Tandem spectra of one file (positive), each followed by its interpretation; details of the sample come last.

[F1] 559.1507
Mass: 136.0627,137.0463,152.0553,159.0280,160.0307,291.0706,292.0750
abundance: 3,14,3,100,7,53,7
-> Composition C20H24N8NaO10+; not identified further. Class: Purine nucleosides. Confidence 0.99. tR 1.0 min.
Annotated peaks: m/z 137.0463 C5H5N4O+; m/z 159.0280 C5H4N4NaO+

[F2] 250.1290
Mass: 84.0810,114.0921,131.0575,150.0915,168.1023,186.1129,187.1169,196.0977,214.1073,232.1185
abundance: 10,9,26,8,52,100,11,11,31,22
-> Ion C10H20NO6+, likely [M+H]+ of C10H19NO6; structure open. Class: Carboxylic acids and derivatives. Confidence 0.97. tR 0.4 min.
Candidates for C10H19NO6 [M+H]+, with the chance of each: CC(C)C(NCC(=O)C(O)C(O)CO)C(=O)O 10%; CC(C)C(NCC1(O)OCC(O)C1O)C(=O)O (in silico) 6%; CC(C)C(NC(C=O)C(O)C(O)CO)C(=O)O (in silico) 3%; other 81%
Annotated peaks: m/z 84.0810 C5H10N+; m/z 114.0921 C6H12NO+; m/z 150.0915 C9H12NO+; m/z 168.1023 C9H14NO2+; m/z 186.1129 C9H16NO3+; m/z 196.0977 C10H14NO3+; m/z 214.1073 C10H16NO4+; m/z 232.1185 C10H18NO5+

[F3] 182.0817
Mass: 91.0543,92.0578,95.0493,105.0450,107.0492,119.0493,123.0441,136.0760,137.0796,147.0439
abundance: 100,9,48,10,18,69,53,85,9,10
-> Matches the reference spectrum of Tyrosine. Formula C9H11NO3, ion [M+H]+, structure NC(Cc1ccc(O)cc1)C(=O)O. Class: Organic acids and derivatives / Carboxylic acids and derivatives. tR 0.5 min.
Annotated peaks: m/z 91.0543 C7H7+ benzyl/tropylium; m/z 95.0493 C6H7O+ from *c1ccc(O)cc1; m/z 107.0492 C7H7O+ hydroxybenzyl; m/z 119.0493 C8H7O+; m/z 123.0441 C7H7O2+; m/z 136.0760 C8H10NO+ tyrosine immonium; m/z 147.0439 C9H7O2+

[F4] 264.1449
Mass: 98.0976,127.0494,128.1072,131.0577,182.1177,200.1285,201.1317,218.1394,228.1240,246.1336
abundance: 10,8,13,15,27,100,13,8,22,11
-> Ion C11H22NO6+, likely [M+H]+ of C11H21NO6; structure open. Class: Carboxylic acids and derivatives. Confidence 0.95. tR 0.7 min.
Candidates for C11H21NO6 [M+H]+, with the chance of each: CC(C)CC(NCC(=O)C(O)C(O)CO)C(=O)O 19%; CC(C)CC(NCC1(O)OCC(O)C1O)C(=O)O (in silico) 16%; other 65%
Annotated peaks: m/z 98.0976 C6H12N+; m/z 128.1072 C7H14NO+; m/z 182.1177 C10H16NO2+; m/z 200.1285 C10H18NO3+; m/z 218.1394 C10H20NO4+; m/z 228.1240 C11H18NO4+; m/z 246.1336 C11H20NO5+

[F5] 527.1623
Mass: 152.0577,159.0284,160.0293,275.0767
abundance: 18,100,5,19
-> Composition C20H24N8NaO8+; not identified further. Confidence 0.94. tR 1.2 min.
Candidates for C10H12N4O4 [2M+Na]+, with the chance of each: Deoxyinosine, O=c1[nH]cnc2c1ncn2C1CC(O)C(CO)O1 30%; O=c1[nH]cnc2c1ncn2C1OC(CO)CC1O 3%; other 67%
Annotated peaks: m/z 152.0577 C5H6N5O+

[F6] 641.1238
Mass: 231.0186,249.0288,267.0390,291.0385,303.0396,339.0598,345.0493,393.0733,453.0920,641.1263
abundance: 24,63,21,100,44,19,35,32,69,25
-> No confident match or formula. tR 1.3 min.

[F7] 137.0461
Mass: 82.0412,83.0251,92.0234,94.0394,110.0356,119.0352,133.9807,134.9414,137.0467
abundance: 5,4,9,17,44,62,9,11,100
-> Neutral formula C5H4N4O ([M+H]+); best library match Hypoxanthine, SMILES [nH]1cnc2nc[nH]c2c1=O. Belongs to Organoheterocyclic compounds / Imidazopyrimidines. tR 1.0 min.
Annotated peaks: m/z 82.0412 C3H4N3+; m/z 94.0394 C4H4N3+; m/z 110.0356 C4H4N3O+; m/z 119.0352 C5H3N4+; m/z 137.0467 C5H5N4O+ precursor

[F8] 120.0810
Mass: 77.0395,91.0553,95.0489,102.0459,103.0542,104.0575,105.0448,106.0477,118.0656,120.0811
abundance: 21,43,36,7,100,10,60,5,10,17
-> Composition C8H10N+; not identified further. Confidence 1.00. tR 1.1 min.
Annotated peaks: m/z 77.0395 C6H5+; m/z 91.0553 C7H7+; m/z 103.0542 C8H7+; m/z 120.0811 C8H10N+ precursor

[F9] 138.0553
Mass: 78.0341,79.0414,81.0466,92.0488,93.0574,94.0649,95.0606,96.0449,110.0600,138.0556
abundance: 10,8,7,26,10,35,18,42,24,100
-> Composition C7H8NO2+; not identified further. Class: Pyridines and derivatives. Confidence 1.00. tR 0.3 min.
Annotated peaks: m/z 78.0341 C5H4N+; m/z 79.0414 C5H5N+•; m/z 92.0488 C6H6N+; m/z 93.0574 C6H7N+•; m/z 94.0649 C6H8N+; m/z 96.0449 C5H6NO+; m/z 110.0600 C6H8NO+; m/z 138.0556 C7H8NO2+ precursor

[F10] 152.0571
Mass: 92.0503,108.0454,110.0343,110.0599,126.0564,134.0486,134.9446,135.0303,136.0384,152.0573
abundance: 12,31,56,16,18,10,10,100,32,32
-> Composition C5H6N5O+; not identified further. Confidence 1.00. tR 0.9 min.
Annotated peaks: m/z 110.0343 C4H4N3O+; m/z 110.0599 C4H6N4+•; m/z 135.0303 C5H3N4O+; m/z 136.0384 C5H4N4O+•; m/z 152.0573 C5H6N5O+ precursor

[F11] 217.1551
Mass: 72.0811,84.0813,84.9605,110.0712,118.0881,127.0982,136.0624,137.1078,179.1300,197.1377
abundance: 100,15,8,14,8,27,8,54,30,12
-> Ion C10H21N2O3+, likely [M+H]+ of C10H20N2O3; structure open. Class: Carboxylic acids and derivatives. Confidence 0.93. tR 1.1 min.
Annotated peaks: m/z 72.0811 C4H10N+; m/z 84.0813 C5H10N+; m/z 137.1078 C8H13N2+

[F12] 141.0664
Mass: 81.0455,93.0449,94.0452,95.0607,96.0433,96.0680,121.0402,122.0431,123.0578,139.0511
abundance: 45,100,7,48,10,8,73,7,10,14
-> Ion C6H9N2O2+, likely [M+H]+ of C6H8N2O2; structure open. Confidence 0.98. tR 0.4 min.
Candidates for C6H8N2O2 [M+H]+, with the chance of each: imidazole propionate, O=C(O)CCc1c[nH]cn1 36%; 1-hydroxy-3-(1H-imidazol-4-yl)propan-2-one, O=C(CO)Cc1c[nH]cn1 4%; other 60%
Annotated peaks: m/z 81.0455 C4H5N2+; m/z 93.0449 C5H5N2+; m/z 95.0607 C5H7N2+

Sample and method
Organism: Mus musculus
MS platform: maXis
Study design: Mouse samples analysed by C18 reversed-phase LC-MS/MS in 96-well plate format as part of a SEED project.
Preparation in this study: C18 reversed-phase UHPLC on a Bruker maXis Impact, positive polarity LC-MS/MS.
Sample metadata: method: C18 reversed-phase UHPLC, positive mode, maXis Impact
Dataset: SEED - select analysis files
Keywords: SEED
